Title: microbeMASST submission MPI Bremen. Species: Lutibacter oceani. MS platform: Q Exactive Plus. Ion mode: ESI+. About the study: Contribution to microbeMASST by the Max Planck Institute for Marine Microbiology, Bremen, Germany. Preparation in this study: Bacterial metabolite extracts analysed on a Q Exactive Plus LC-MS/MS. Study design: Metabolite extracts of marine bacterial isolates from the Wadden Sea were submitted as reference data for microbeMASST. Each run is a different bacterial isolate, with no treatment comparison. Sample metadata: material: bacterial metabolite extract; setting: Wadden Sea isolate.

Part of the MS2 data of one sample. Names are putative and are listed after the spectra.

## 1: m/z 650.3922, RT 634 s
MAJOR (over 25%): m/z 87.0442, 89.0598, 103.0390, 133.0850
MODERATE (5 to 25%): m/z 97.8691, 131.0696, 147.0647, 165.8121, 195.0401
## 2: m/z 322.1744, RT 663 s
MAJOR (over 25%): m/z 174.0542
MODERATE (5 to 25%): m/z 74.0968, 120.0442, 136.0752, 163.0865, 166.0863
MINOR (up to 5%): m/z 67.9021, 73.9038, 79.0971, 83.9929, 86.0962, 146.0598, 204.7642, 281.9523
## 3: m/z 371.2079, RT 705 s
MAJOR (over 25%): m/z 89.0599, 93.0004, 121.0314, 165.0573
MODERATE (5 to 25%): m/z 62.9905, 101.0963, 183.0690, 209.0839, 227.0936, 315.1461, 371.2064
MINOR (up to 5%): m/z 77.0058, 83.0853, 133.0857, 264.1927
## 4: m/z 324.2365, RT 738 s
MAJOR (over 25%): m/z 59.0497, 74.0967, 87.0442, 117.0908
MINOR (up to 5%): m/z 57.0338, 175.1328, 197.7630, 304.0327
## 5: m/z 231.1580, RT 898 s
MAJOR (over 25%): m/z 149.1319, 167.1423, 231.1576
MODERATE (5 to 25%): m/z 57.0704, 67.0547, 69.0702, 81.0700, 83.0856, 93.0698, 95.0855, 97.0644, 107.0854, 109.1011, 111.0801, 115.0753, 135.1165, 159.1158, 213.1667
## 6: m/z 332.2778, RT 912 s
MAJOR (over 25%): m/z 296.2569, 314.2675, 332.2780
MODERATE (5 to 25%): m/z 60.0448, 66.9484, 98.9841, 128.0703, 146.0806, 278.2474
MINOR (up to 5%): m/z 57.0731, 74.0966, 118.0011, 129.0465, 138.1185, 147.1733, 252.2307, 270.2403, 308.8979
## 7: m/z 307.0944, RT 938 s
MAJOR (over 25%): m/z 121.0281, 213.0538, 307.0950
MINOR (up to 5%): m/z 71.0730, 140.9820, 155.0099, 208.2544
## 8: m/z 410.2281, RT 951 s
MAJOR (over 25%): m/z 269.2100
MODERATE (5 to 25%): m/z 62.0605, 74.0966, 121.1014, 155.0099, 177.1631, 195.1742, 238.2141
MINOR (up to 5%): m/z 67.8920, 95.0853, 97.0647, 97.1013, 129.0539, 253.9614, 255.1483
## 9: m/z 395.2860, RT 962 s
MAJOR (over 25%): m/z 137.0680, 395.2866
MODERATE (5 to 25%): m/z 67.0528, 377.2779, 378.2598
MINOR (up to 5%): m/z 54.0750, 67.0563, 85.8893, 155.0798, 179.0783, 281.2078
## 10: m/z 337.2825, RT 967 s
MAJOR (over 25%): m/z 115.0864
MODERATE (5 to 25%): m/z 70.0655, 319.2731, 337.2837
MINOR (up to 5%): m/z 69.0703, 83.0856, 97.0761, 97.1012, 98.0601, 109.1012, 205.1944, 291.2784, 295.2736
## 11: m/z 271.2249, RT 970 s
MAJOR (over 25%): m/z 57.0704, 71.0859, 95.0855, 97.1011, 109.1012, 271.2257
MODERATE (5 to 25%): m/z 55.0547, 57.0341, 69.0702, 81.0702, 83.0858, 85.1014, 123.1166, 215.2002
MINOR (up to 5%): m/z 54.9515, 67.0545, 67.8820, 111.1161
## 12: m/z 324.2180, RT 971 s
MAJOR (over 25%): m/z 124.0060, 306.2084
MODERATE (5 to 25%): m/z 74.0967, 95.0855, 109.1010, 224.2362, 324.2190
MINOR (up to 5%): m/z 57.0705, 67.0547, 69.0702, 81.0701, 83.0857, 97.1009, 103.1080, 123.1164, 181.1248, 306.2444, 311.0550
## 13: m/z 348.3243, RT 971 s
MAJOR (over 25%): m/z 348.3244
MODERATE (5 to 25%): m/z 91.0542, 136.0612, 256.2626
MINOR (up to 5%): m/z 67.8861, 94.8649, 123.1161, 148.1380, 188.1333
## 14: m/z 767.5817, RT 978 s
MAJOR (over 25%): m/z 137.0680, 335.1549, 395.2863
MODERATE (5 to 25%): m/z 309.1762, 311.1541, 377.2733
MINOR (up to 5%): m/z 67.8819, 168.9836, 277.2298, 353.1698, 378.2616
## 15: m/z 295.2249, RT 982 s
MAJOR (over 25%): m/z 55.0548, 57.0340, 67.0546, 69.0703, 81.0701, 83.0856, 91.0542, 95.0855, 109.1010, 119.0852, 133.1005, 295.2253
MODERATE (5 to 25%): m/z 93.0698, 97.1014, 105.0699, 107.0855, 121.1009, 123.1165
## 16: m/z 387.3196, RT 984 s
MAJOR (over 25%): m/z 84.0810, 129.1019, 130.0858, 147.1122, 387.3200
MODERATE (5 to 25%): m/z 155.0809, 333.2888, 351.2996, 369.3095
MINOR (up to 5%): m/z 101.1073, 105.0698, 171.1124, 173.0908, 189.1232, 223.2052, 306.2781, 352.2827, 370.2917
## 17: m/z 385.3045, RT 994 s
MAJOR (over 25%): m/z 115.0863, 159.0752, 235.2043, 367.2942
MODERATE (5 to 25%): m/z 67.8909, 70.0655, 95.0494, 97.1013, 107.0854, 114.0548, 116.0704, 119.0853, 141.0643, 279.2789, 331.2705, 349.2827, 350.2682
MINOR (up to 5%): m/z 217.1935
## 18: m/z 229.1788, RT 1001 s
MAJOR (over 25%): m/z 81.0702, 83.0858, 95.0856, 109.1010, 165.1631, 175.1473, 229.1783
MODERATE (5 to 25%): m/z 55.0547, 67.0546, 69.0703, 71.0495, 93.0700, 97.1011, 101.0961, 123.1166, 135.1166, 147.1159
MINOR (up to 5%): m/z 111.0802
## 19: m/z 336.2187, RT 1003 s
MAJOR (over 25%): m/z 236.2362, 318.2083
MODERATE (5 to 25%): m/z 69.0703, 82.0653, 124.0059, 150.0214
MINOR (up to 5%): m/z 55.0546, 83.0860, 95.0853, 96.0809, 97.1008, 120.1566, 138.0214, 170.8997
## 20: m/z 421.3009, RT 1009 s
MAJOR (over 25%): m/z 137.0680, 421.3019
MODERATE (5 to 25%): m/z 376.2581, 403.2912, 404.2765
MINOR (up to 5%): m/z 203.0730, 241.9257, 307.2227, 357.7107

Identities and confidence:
1 (650.3922): C28H60NO15+; most likely C28H56O15 as [M+NH4]+. No structure assigned. Likely class: Carboxylic acids and derivatives. Estimated probability 0.96.
Chance of each structure for C28H56O15 [M+NH4]+: CCOC(=O)COCCOCCOCCOCCOCCOCCOCCOCCOCCOCCOCCOCCO (in silico), p=0.06; COC(=O)CCOCCOCCOCCOCCOCCOCCOCCOCCOCCOCCOCCOCCO, p=0.04; something else, p=0.90
Fragment ions: 147.0647 C6H11O4+; 133.0850 C6H13O3+; 131.0696 C6H11O3+; 103.0390 C4H7O3+; 89.0598 C4H9O2+; 87.0442 C4H7O2+
2 (322.1744): C16H24N3O4+; most likely C16H23N3O4 as [M+H]+. No structure assigned. Likely class: Carboxylic acids and derivatives. Estimated probability 1.00.
Chance of each structure for C16H23N3O4 [M+H]+: CC(C)CC(NC(=O)C(N)CC(=O)c1ccccc1N)C(=O)O (in silico), p=0.10; CCC(C)C(NC(=O)C(N)CC(=O)c1ccccc1N)C(=O)O (in silico), p=0.08; something else, p=0.82
Fragment ions: 174.0542 C10H8NO2+; 166.0863 C9H12NO2+; 163.0865 C9H11N2O+; 136.0752 C8H10NO+; 120.0442 C7H6NO+; 74.0968 C4H12N+
3 (371.2079): C16H35O7S+; most likely C16H34O7S as [M+H]+. No structure assigned. Likely class: Organic sulfonic acids and derivatives. Estimated probability 0.90.
Chance of each structure for C16H34O7S [M+H]+: CCCCOCCOCCOCCOCCOCCS(=O)(=O)CC (in silico), p=0.19; something else, p=0.81
Fragment ions: 371.2064 C16H35O7S+ (precursor); 315.1461 C12H27O7S+; 227.0936 C8H19O5S+; 209.0839 C8H17O4S+; 183.0690 C6H15O4S+; 165.0573 C6H13O3S+; 133.0857 C6H13O3+; 121.0314 C4H9O2S+; 101.0963 C6H13O+; 93.0004 C2H5O2S+; 89.0599 C4H9O2+; 83.0853 C6H11+; 77.0058 C2H5OS+; 62.9905 CH3OS+
4 (324.2365): Tentative composition C15H34NO6+. Estimated probability 0.86.
Fragment ions: 117.0908 C6H13O2+; 87.0442 C4H7O2+; 59.0497 C3H7O+
5 (231.1580): C12H23O4+; most likely C12H22O4 as [M+H]+. No structure assigned.
Chance of each structure for C12H22O4 [M+H]+: Dodecanedioic acid, O=C(O)CCCCCCCCCCC(=O)O, p=0.39; something else, p=0.61
Fragment ions: 231.1576 C12H23O4+ (precursor); 167.1423 C11H19O+; 159.1158 C12H15+; 149.1319 C11H17+; 135.1165 C10H15+; 115.0753 C6H11O2+; 111.0801 C7H11O+; 109.1011 C8H13+; 107.0854 C8H11+; 97.0644 C6H9O+; 95.0855 C7H11+; 93.0698 C7H9+; 83.0856 C6H11+; 81.0700 C6H9+; 69.0702 C5H9+; 67.0547 C5H7+; 57.0704 C4H9+
6 (332.2778): C18H38NO4+; most likely C18H37NO4 as [M+H]+. No structure assigned.
Chance of each structure for C18H37NO4 [M+H]+: CCCCCCCCCCCCC(O)C1NC(CO)C(O)C1O, p=0.21; batzellaside A, CCCCCCCCCCC(O)CC1CC(O)C(O)C(CO)N1, p=0.18; 1-dodecyl-2-(hydroxymethyl)piperidine-3,4,5-triol, CCCCCCCCCCCCN1CC(O)C(O)C(O)C1CO, p=0.07; CCCCCCCCCCC(O)CC1NC(CO)C(O)CC1O (in silico), p=0.03; something else, p=0.51
Fragment ions: 332.2780 C18H38NO4+ (precursor); 314.2675 C18H36NO3+; 296.2569 C18H34NO2+; 278.2474 C18H32NO+; 252.2307 C16H30NO+; 146.0806 C6H12NO3+; 128.0703 C6H10NO2+; 74.0966 C4H12N+; 60.0448 C2H6NO+
7 (307.0944): C19H15O4+; most likely C19H14O4 as [M+H]+. No structure assigned. Likely class: Benzene and substituted derivatives. Estimated probability 0.97.
Chance of each structure for C19H14O4 [M+H]+: O=C(c1ccc(O)cc1)c1ccc(O)cc1-c1ccc(O)cc1, p=0.15; [4-(4-hydroxyphenoxy)phenyl]-(4-hydroxyphenyl)methanone, O=C(c1ccc(O)cc1)c1ccc(Oc2ccc(O)cc2)cc1, p=0.04; something else, p=0.81
Fragment ions: 307.0950 C19H15O4+ (precursor); 213.0538 C13H9O3+; 121.0281 C7H5O2+
8 (410.2281): lysophosphatidylethanolamine; LPE 13:1; C18H36NO7P; [M+H]+.
Fragment ions: 269.2100 C16H29O3+; 195.1742 C13H23O+; 177.1631 C13H21+; 155.0099 C3H8O5P+; 121.1014 C9H13+; 95.0853 C7H11+; 74.0966 C4H12N+; 62.0605 C2H8NO+
9 (395.2860): C20H40N2NaO4+; most likely C20H40N2O4 as [M+Na]+. No structure assigned. Estimated probability 1.00.
Fragment ions: 395.2866 C20H40N2NaO4+ (precursor); 378.2598 C20H37NNaO4+; 377.2779 C20H38N2NaO3+; 137.0680 C5H10N2NaO+
10 (337.2825): The ion is C20H37N2O2+. Likely class: Carboxylic acids and derivatives.
Fragment ions: 337.2837 C20H37N2O2+ (precursor); 319.2731 C20H35N2O+; 291.2784 C19H35N2+; 115.0864 C5H11N2O+; 70.0655 C4H8N+
11 (271.2249): The ion is C16H31O3+. Estimated probability 1.00.
Fragment ions: 271.2257 C16H31O3+ (precursor); 215.2002 C13H27O2+; 123.1166 C9H15+; 111.1161 C8H15+; 109.1012 C8H13+; 97.1011 C7H13+; 95.0855 C7H11+; 85.1014 C6H13+; 83.0858 C6H11+; 81.0702 C6H9+; 71.0859 C5H11+; 69.0702 C5H9+; 67.0545 C5H7+; 57.0704 C4H9+; 57.0341 C3H5O+; 55.0547 C4H7+
12 (324.2180): C15H34NO4S+; most likely C15H33NO4S as [M+H]+. No structure assigned. Likely class: Organic sulfonic acids and derivatives. Estimated probability 0.98.
Chance of each structure for C15H33NO4S [M+H]+: CCCCCCCCCCCCC(O)C(N)CS(=O)(=O)O (in silico), p=0.16; something else, p=0.84
Fragment ions: 324.2190 C15H34NO4S+ (precursor); 306.2084 C15H32NO3S+; 224.2362 C15H30N+; 124.0060 C2H6NO3S+; 123.1164 C9H15+; 109.1010 C8H13+; 95.0855 C7H11+; 81.0701 C6H9+; 74.0967 C4H12N+
13 (348.3243): The ion is C23H42NO+. Likely class: Benzene and substituted derivatives. Estimated probability 0.99.
Fragment ions: 348.3244 C23H42NO+ (precursor); 256.2626 C16H34NO+; 123.1161 C9H15+; 91.0542 C7H7+
14 (767.5817): C40H80N4NaO8+; most likely C20H40N2O4 as [2M+Na]+. No structure assigned. Likely class: Carboxylic acids and derivatives. Another ion of the same compound would help confirm this. Estimated probability 0.92.
Fragment ions: 309.1762 C11H25N4O6+; 137.0680 C5H10N2NaO+
15 (295.2249): The ion is C18H31O3+.
Fragment ions: 295.2253 C18H31O3+ (precursor); 133.1005 C10H13+; 123.1165 C9H15+; 121.1009 C9H13+; 119.0852 C9H11+; 109.1010 C8H13+; 107.0855 C8H11+; 105.0699 C8H9+; 97.1014 C7H13+; 95.0855 C7H11+; 93.0698 C7H9+; 91.0542 C7H7+; 83.0856 C6H11+; 81.0701 C6H9+; 69.0703 C5H9+; 67.0546 C5H7+; 57.0340 C3H5O+; 55.0548 C4H7+
16 (387.3196): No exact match. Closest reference: 3-hydroxylauroyl lysine, CCCCCCCCCC(O)CC(=O)NC(CCCCN)C(=O)O ([M+H]+ 345.2748), shifted by +42.0470 (+C3H6). So [M+H]+ of C21H42N2O4. Suggests C3H6 more (longer chain).
Fragment ions: 387.3200 C21H43N2O4+ (precursor); 369.3095 C21H41N2O3+; 352.2827 C21H38NO3+; 351.2996 C21H39N2O2+; 333.2888 C21H37N2O+; 306.2781 C20H36NO+; 223.2052 C15H27O+; 189.1232 C8H17N2O3+; 173.0908 C7H13N2O3+; 171.1124 C8H15N2O2+; 155.0809 C7H11N2O2+; 147.1122 C6H15N2O2+; 130.0858 C6H12NO2+; 129.1019 C6H13N2O+; 101.1073 C5H13N2+; 84.0810 C5H10N+
17 (385.3045): C21H41N2O4+; most likely C21H40N2O4 as [M+H]+. No structure assigned. Likely class: Carboxylic acids and derivatives.
Fragment ions: 367.2942 C21H39N2O3+; 350.2682 C21H36NO3+; 279.2789 C18H35N2+; 235.2043 C16H27O+; 159.0752 C6H11N2O3+; 119.0853 C9H11+; 116.0704 C5H10NO2+; 115.0863 C5H11N2O+; 114.0548 C5H8NO2+; 107.0854 C8H11+; 97.1013 C7H13+; 95.0494 C6H7O+; 70.0655 C4H8N+
18 (229.1788): The ion is C13H25O3+.
Fragment ions: 229.1783 C13H25O3+ (precursor); 175.1473 C13H19+; 165.1631 C12H21+; 147.1159 C11H15+; 135.1166 C10H15+; 123.1166 C9H15+; 111.0802 C7H11O+; 109.1010 C8H13+; 101.0961 C6H13O+; 97.1011 C7H13+; 95.0856 C7H11+; 93.0700 C7H9+; 83.0858 C6H11+; 81.0702 C6H9+; 71.0495 C4H7O+; 69.0703 C5H9+; 67.0546 C5H7+; 55.0547 C4H7+
19 (336.2187): Formula only (level 4): C16H33NO4S, [M+H]+.
Fragment ions: 318.2083 C16H32NO3S+; 236.2362 C16H30N+; 150.0214 C4H8NO3S+; 124.0059 C2H6NO3S+; 82.0653 C5H8N+; 69.0703 C5H9+
20 (421.3009): C22H42N2NaO4+; most likely C22H42N2O4 as [M+Na]+. No structure assigned. Likely class: Carboxylic acids and derivatives.
Fragment ions: 421.3019 C22H42N2NaO4+ (precursor); 404.2765 C22H39NNaO4+; 403.2912 C22H40N2NaO3+; 137.0680 C5H10N2NaO+
